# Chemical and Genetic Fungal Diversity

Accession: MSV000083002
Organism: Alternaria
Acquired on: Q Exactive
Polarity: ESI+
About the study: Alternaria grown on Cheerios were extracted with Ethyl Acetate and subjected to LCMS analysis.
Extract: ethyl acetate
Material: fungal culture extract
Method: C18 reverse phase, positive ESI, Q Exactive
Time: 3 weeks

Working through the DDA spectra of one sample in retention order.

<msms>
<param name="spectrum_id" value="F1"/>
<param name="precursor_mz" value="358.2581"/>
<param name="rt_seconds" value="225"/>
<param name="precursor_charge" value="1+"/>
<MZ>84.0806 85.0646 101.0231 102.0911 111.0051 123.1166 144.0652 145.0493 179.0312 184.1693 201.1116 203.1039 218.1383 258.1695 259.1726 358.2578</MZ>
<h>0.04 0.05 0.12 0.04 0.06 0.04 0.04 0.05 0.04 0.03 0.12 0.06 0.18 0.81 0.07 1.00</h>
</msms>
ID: Likely formula C19H35NO5 ([M+H]+, ion C19H36NO5+). (p = 0.98).
Candidates for C19H35NO5 [M+H]+, with the chance of each: CCCCOC(=O)CCC(=O)OCCN1C(C)(C)CC(O)CC1(C)C (in silico) 20%; CC(C)COC(=O)CCC(=O)OCCN1C(C)(C)CC(O)CC1(C)C (in silico) 3%; other 77%

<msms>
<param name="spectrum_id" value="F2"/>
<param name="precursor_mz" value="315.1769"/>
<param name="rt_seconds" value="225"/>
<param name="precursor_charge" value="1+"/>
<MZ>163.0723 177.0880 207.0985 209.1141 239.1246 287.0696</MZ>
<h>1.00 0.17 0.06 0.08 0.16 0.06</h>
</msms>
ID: Ion formula C12H23N6O4+; adduct and structure open. Another ion of the same compound would help confirm this. (p = 0.93)

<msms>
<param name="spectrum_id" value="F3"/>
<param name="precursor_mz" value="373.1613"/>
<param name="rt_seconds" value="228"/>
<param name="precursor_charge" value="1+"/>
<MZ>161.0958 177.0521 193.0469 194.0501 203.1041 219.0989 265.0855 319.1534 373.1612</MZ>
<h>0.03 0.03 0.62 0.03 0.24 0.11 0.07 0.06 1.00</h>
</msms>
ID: Likely formula C19H26O6 ([M+Na]+, ion C19H26NaO6+). (p = 0.94)

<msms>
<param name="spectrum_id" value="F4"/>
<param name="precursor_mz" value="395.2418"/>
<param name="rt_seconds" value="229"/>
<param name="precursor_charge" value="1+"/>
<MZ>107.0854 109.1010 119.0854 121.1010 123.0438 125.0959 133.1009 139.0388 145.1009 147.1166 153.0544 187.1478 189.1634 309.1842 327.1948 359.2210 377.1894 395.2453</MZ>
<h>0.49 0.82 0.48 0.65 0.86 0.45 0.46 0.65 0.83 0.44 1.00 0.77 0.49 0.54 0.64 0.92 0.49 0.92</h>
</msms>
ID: Not annotated.

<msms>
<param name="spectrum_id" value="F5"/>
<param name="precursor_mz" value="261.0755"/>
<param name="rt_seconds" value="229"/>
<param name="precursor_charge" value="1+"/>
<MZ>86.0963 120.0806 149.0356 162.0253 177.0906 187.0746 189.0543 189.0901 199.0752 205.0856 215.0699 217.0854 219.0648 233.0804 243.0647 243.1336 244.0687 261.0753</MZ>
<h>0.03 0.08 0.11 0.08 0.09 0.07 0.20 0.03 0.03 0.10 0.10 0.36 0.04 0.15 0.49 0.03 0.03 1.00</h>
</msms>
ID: Formula only (level 4): ion C14H13O5+; adduct uncertain.
